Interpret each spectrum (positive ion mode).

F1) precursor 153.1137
'70.065': 19 [C4H8N+ loss of C3H5N3]
'71.061': 17 [C3H7N2+ loss of C4H6N2]
'95.060': 35 [C5H7N2+ loss of C2H6N2]
'110.071': 38 [C5H8N3+ loss of C2H5N]
'111.079': 54
'111.092': 40 [C6H11N2+ loss of CH2N2]
'112.087': 100 [C5H10N3+ loss of C2H3N]
'122.071': 19 [C6H8N3+ loss of CH5N]
'136.087': 52 [C7H10N3+ loss of NH3]
'153.114': 61 [C7H13N4+ precursor]
Annotation?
The ion is C7H13N4+. Confidence 0.98. Observed at 7.8 min.

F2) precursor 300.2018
'89.060': 100 [C4H9O2+]
'133.086': 56 [C6H13O3+ loss of C6H17NO4]
'147.129': 5
'164.122': 5
'177.112': 14
'206.888': 12
'224.898': 7
'278.872': 6
'283.175': 26 [C12H27O7+ loss of NH3]
'284.180': 6
Annotation?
Hexaethylene glycol, OCCOCCOCCOCCOCCOCCO or a close isomer (C12H26O7, [M+NH4]+). Likely class: Organooxygen compounds. Confidence 0.91. Observed at 9.1 min.
Ranked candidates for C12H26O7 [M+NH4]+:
  Hexaethylene glycol, OCCOCCOCCOCCOCCOCCO 45%
  none of these 55%

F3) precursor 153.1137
'70.065': 18 [C4H8N+ loss of C3H5N3]
'71.061': 17 [C3H7N2+ loss of C4H6N2]
'95.060': 37 [C5H7N2+ loss of C2H6N2]
'109.076': 20 [C6H9N2+ loss of CH4N2]
'110.071': 37 [C5H8N3+ loss of C2H5N]
'111.079': 41
'111.092': 33 [C6H11N2+ loss of CH2N2]
'112.087': 100 [C5H10N3+ loss of C2H3N]
'136.087': 49 [C7H10N3+ loss of NH3]
'153.114': 57 [C7H13N4+ precursor]
Identity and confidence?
The ion is C7H13N4+. Confidence 0.98. Observed at 8.0 min.

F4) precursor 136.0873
'55.042': 14
'56.050': 14 [C3H6N+ loss of C4H4N2]
'93.045': 18 [C5H5N2+ loss of C2H5N]
'95.060': 55 [C5H7N2+ loss of C2H3N]
'96.056': 20 [C4H6N3+ loss of C3H4]
'96.068': 40
'109.076': 49 [C6H9N2+ loss of HCN]
'111.055': 24
'134.072': 13
'136.087': 100 [C7H10N3+ precursor]
What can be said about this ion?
The ion is C7H10N3+. Confidence 0.94. Observed at 7.9 min.

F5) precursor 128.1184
'59.061': 14
'60.045': 8
'70.065': 23 [C4H8N+ loss of C2H6N2]
'83.061': 5 [C4H7N2+ loss of C2H7N]
'84.081': 4 [C5H10N+ loss of CH4N2]
'85.076': 6
'86.060': 3
'111.092': 100 [C6H11N2+ loss of NH3]
'112.095': 8
'128.119': 13 [C6H14N3+ precursor]
Annotation?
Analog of 1-Methylhistamine (Cn1cnc(CCN)c1); mass difference +2.0157, +H2. That gives C6H13N3 ([M+H]+). The scaffold is a hypothesis. Observed at 8.1 min.

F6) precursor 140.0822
'56.050': 10 [C3H6N+ loss of C3H4N2O]
'58.029': 13 [C2H4NO+ loss of C4H6N2]
'71.061': 9 [C3H7N2+ loss of C3H3NO]
'81.045': 9 [C4H5N2+ loss of C2H5NO]
'95.060': 24 [C5H7N2+ loss of CH3NO]
'98.071': 100 [C4H8N3+ loss of C2H2O]
'99.055': 17 [C4H7N2O+ loss of C2H3N]
'100.051': 14 [C3H6N3O+ loss of C3H4]
'122.072': 48 [C6H8N3+ loss of H2O]
'140.082': 31 [C6H10N3O+ precursor]
What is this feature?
C6H10N3O+; most likely C6H9N3O as [M+H]+. No structure assigned. Confidence 0.84. Observed at 8.1 min.

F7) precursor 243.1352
'120.056': 8 [C6H6N3+ loss of C6H9N3]
'136.087': 5 [C7H10N3+ loss of C5H5N3]
'161.082': 89 [C8H9N4+ loss of C4H6N2]
'162.086': 9
'179.093': 22
'202.109': 100 [C10H12N5+ loss of C2H3N]
'203.113': 10
'220.119': 45
'221.123': 9
'243.136': 17 [C12H15N6+ precursor]
Identity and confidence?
The ion is C12H15N6+. This ion alone may not settle the call. Confidence 0.97. Observed at 7.8 min.

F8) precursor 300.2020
'69.070': 7 [C5H9+]
'79.974': 7
'82.922': 8
'89.060': 100 [C4H9O2+]
'133.086': 47 [C6H13O3+ loss of C6H17NO4]
'177.113': 14
'185.136': 7
'224.898': 9
'283.176': 38 [C12H27O7+ loss of NH3]
'289.362': 9
What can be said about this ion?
Hexaethylene glycol, OCCOCCOCCOCCOCCOCCO or a close isomer (C12H26O7, [M+NH4]+). Likely class: Organooxygen compounds. Confidence 0.91. Observed at 9.6 min.
Ranked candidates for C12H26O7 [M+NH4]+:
  Hexaethylene glycol, OCCOCCOCCOCCOCCOCCO 45%
  none of these 55%

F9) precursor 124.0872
'54.034': 4 [C3H4N+ loss of C3H6N2]
'56.050': 2 [C3H6N+ loss of C3H4N2]
'68.050': 1 [C4H6N+ loss of C2H4N2]
'81.045': 24 [C4H5N2+ loss of C2H5N]
'82.053': 21
'83.060': 24 [C4H7N2+ loss of C2H3N]
'84.064': 1
'95.060': 1 [C5H7N2+ loss of CH3N]
'107.060': 4 [C6H7N2+ loss of NH3]
'124.087': 100 [C6H10N3+ precursor]
What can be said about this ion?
The ion is C6H10N3+. Confidence 1.00. Observed at 8.0 min.

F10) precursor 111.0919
'56.050': 5 [C3H6N+ loss of C3H5N]
'68.050': 12 [C4H6N+ loss of C2H5N]
'69.045': 23 [C3H5N2+ loss of C3H6]
'70.053': 9
'70.065': 36 [C4H8N+ loss of C2H3N]
'71.061': 16 [C3H7N2+ loss of C3H4]
'81.045': 7 [C4H5N2+ loss of C2H6]
'83.061': 12 [C4H7N2+ loss of C2H4]
'95.060': 10 [C5H7N2+ loss of CH4]
'111.092': 100 [C6H11N2+ precursor]
Annotation?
The ion is C6H11N2+. Confidence 1.00. Observed at 8.0 min.

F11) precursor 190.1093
'67.029': 84 [C3H3N2+ loss of C6H9N3]
'80.050': 11 [C5H6N+ loss of C4H6N4]
'107.061': 18 [C6H7N2+ loss of C3H5N3]
'108.056': 8 [C5H6N3+ loss of C4H6N2]
'124.087': 8 [C6H10N3+ loss of C3H2N2]
'148.087': 17 [C8H10N3+ loss of CH2N2]
'148.996': 21
'149.082': 100 [C7H9N4+ loss of C2H3N]
'167.007': 18
'190.109': 10 [C9H12N5+ precursor]
Which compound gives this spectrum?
The ion is C9H12N5+. Confidence 0.99. Observed at 7.9 min.

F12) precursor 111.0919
'68.050': 11 [C4H6N+ loss of C2H5N]
'69.045': 25 [C3H5N2+ loss of C3H6]
'70.053': 10
'70.065': 37 [C4H8N+ loss of C2H3N]
'71.061': 17 [C3H7N2+ loss of C3H4]
'81.045': 7 [C4H5N2+ loss of C2H6]
'83.060': 13 [C4H7N2+ loss of C2H4]
'85.076': 5 [C4H9N2+ loss of C2H2]
'95.060': 10 [C5H7N2+ loss of CH4]
'111.092': 100 [C6H11N2+ precursor]
What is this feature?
The ion is C6H11N2+. Confidence 1.00. Observed at 8.1 min.

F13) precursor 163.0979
'54.034': 45 [C3H4N+ loss of C5H7N3]
'81.045': 38 [C4H5N2+ loss of C4H6N2]
'82.053': 42
'95.060': 10 [C5H7N2+ loss of C3H4N2]
'97.076': 17 [C5H9N2+ loss of C3H2N2]
'122.072': 100 [C6H8N3+ loss of C2H3N]
'123.079': 39 [C6H9N3+•]
'136.087': 44 [C7H10N3+ loss of HCN]
'140.082': 9
'163.098': 73 [C8H11N4+ precursor]
Best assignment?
The ion is C8H11N4+. Confidence 1.00. Observed at 8.0 min.

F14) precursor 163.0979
'54.034': 42 [C3H4N+ loss of C5H7N3]
'81.045': 41 [C4H5N2+ loss of C4H6N2]
'82.053': 45
'95.060': 10 [C5H7N2+ loss of C3H4N2]
'97.076': 18 [C5H9N2+ loss of C3H2N2]
'122.071': 100 [C6H8N3+ loss of C2H3N]
'123.079': 40 [C6H9N3+•]
'136.087': 44 [C7H10N3+ loss of HCN]
'140.082': 9
'163.098': 76 [C8H11N4+ precursor]
Which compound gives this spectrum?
The ion is C8H11N4+. Confidence 1.00. Observed at 7.8 min.

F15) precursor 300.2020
'57.964': 6
'71.086': 6 [C5H11+]
'79.903': 7
'89.060': 100 [C4H9O2+]
'133.086': 55 [C6H13O3+ loss of C6H17NO4]
'177.112': 10
'234.026': 6
'246.868': 6
'262.799': 6
'283.175': 33 [C12H27O7+ loss of NH3]
Which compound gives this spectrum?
Hexaethylene glycol, OCCOCCOCCOCCOCCOCCO or a close isomer (C12H26O7, [M+NH4]+). Likely class: Organooxygen compounds. Confidence 0.92. Observed at 9.8 min.
Ranked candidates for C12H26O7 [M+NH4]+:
  Hexaethylene glycol, OCCOCCOCCOCCOCCOCCO 46%
  none of these 54%

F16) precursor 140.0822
'58.029': 12 [C2H4NO+ loss of C4H6N2]
'71.061': 8 [C3H7N2+ loss of C3H3NO]
'81.045': 8 [C4H5N2+ loss of C2H5NO]
'95.060': 21 [C5H7N2+ loss of CH3NO]
'98.071': 100 [C4H8N3+ loss of C2H2O]
'99.055': 15 [C4H7N2O+ loss of C2H3N]
'100.051': 12 [C3H6N3O+ loss of C3H4]
'108.068': 7
'122.072': 49 [C6H8N3+ loss of H2O]
'140.082': 31 [C6H10N3O+ precursor]
Annotation?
C6H10N3O+; most likely C6H9N3O as [M+H]+. No structure assigned. Confidence 0.84. Observed at 7.9 min.

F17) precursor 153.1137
'70.065': 19 [C4H8N+ loss of C3H5N3]
'95.060': 36 [C5H7N2+ loss of C2H6N2]
'109.076': 16 [C6H9N2+ loss of CH4N2]
'110.071': 28 [C5H8N3+ loss of C2H5N]
'111.079': 48
'111.092': 32 [C6H11N2+ loss of CH2N2]
'112.087': 100 [C5H10N3+ loss of C2H3N]
'122.072': 20 [C6H8N3+ loss of CH5N]
'136.087': 45 [C7H10N3+ loss of NH3]
'153.114': 54 [C7H13N4+ precursor]
Which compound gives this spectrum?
The ion is C7H13N4+. Confidence 0.98. Observed at 8.1 min.

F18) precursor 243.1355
'97.076': 5 [C5H9N2+ loss of C7H6N4]
'120.056': 9 [C6H6N3+ loss of C6H9N3]
'161.082': 79 [C8H9N4+ loss of C4H6N2]
'162.085': 6
'163.098': 6 [C8H11N4+ loss of C4H4N2]
'179.093': 17
'202.109': 100 [C10H12N5+ loss of C2H3N]
'203.113': 9
'220.119': 43
'243.135': 17 [C12H15N6+ precursor]
Best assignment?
The ion is C12H15N6+. This ion alone may not settle the call. Confidence 0.97. Observed at 8.0 min.

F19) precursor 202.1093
'79.029': 10 [C4H3N2+ loss of C6H9N3]
'93.045': 11 [C5H5N2+ loss of C5H7N3]
'120.056': 22 [C6H6N3+ loss of C4H6N2]
'121.064': 6
'134.072': 7 [C7H8N3+ loss of C3H4N2]
'136.087': 5 [C7H10N3+ loss of C3H2N2]
'161.082': 100 [C8H9N4+ loss of C2H3N]
'162.086': 8
'179.093': 13
'202.109': 32 [C10H12N5+ precursor]
What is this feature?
The ion is C10H12N5+. Confidence 0.99. Observed at 7.9 min.

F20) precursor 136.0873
'55.042': 14
'56.050': 15 [C3H6N+ loss of C4H4N2]
'68.050': 12 [C4H6N+ loss of C3H4N2]
'93.045': 15 [C5H5N2+ loss of C2H5N]
'95.060': 53 [C5H7N2+ loss of C2H3N]
'96.056': 17 [C4H6N3+ loss of C3H4]
'96.068': 45
'109.076': 52 [C6H9N2+ loss of HCN]
'111.055': 22
'136.087': 100 [C7H10N3+ precursor]
What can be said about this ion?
The ion is C7H10N3+. Confidence 0.94. Observed at 8.1 min.

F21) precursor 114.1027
'56.050': 30 [C3H6N+ loss of C2H6N2]
'67.029': 31
'70.065': 68 [C4H8N+ loss of CH4N2]
'72.081': 42 [C4H10N+ loss of CH2N2]
'73.076': 33 [C3H9N2+ loss of C2H3N]
'83.061': 59 [C4H7N2+ loss of CH5N]
'91.057': 22
'96.081': 29
'97.076': 100 [C5H9N2+ loss of NH3]
'114.103': 76 [C5H12N3+ precursor]
Identity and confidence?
The ion is C5H12N3+. Confidence 1.00. Observed at 7.9 min.

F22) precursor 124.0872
'54.034': 4 [C3H4N+ loss of C3H6N2]
'56.050': 2 [C3H6N+ loss of C3H4N2]
'68.050': 1 [C4H6N+ loss of C2H4N2]
'81.045': 25 [C4H5N2+ loss of C2H5N]
'82.053': 27
'83.056': 4
'83.060': 24 [C4H7N2+ loss of C2H3N]
'95.060': 1 [C5H7N2+ loss of CH3N]
'107.060': 4 [C6H7N2+ loss of NH3]
'124.087': 100 [C6H10N3+ precursor]
Best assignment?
The ion is C6H10N3+. Confidence 1.00. Observed at 8.2 min.

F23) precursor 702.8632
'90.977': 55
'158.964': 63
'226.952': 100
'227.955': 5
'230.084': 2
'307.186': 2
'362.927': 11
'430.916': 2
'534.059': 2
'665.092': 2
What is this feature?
Unassigned. Observed at 8.3 min.

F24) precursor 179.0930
'81.045': 15 [C4H5N2+ loss of C4H6N2O]
'95.060': 26 [C5H7N2+ loss of C3H4N2O]
'110.071': 12 [C5H8N3+ loss of C3H3NO]
'120.056': 9 [C6H6N3+ loss of C2H5NO]
'122.072': 9 [C6H8N3+ loss of C2H3NO]
'136.087': 10 [C7H10N3+ loss of HNCO]
'137.083': 100 [C6H9N4+ loss of C2H2O]
'138.103': 9
'161.082': 20 [C8H9N4+ loss of H2O]
'179.093': 23 [C8H11N4O+ precursor]
Best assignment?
The ion is C8H11N4O+. Confidence 0.96. Observed at 7.9 min.

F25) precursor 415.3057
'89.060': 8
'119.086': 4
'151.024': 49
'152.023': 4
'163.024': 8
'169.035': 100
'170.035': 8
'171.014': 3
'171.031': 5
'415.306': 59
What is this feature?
Unassigned. Observed at 7.8 min.

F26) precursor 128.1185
'58.066': 4 [C3H8N+ loss of C3H6N2]
'59.061': 16 [C2H7N2+ loss of C4H7N]
'60.045': 9
'70.065': 26 [C4H8N+ loss of C2H6N2]
'83.061': 6 [C4H7N2+ loss of C2H7N]
'84.081': 4 [C5H10N+ loss of CH4N2]
'85.076': 7 [C4H9N2+ loss of C2H5N]
'111.092': 100 [C6H11N2+ loss of NH3]
'112.095': 7
'128.118': 14 [C6H14N3+ precursor]
Which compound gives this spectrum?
The ion is C6H14N3+. Confidence 1.00. Observed at 7.9 min.
Ranked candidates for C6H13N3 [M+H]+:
  2-(2-methyl-4,5-dihydroimidazol-1-yl)ethanamine, CC1=NCCN1CCN 10%
  none of these 90%

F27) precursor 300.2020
'87.044': 7 [C4H7O2+]
'89.060': 100 [C4H9O2+]
'107.881': 5
'133.086': 55 [C6H13O3+ loss of C6H17NO4]
'177.113': 8
'197.892': 7
'206.888': 10
'224.898': 8
'283.176': 32 [C12H27O7+ loss of NH3]
'284.179': 8
Identity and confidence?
Hexaethylene glycol, OCCOCCOCCOCCOCCOCCO or a close isomer (C12H26O7, [M+NH4]+). Likely class: Organooxygen compounds. Confidence 0.92. Observed at 9.3 min.
Ranked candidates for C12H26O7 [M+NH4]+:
  Hexaethylene glycol, OCCOCCOCCOCCOCCOCCO 46%
  none of these 54%

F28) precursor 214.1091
'91.029': 14 [C5H3N2+ loss of C6H9N3]
'132.056': 44 [C7H6N3+ loss of C4H6N2]
'133.064': 25 [C7H7N3+•]
'134.072': 29 [C7H8N3+ loss of C4H4N2]
'173.083': 79 [C9H9N4+ loss of C2H3N]
'174.091': 100 [C9H10N4+•]
'175.099': 28 [C9H11N4+ loss of C2HN]
'187.098': 13 [C10H11N4+ loss of HCN]
'192.020': 27
'214.109': 39 [C11H12N5+ precursor]
Which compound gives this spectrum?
The ion is C11H12N5+. Confidence 0.96. Observed at 8.1 min.

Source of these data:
Instrument: Q Exactive
Study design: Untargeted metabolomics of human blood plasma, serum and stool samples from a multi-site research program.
This injection: run type: blank
Dataset: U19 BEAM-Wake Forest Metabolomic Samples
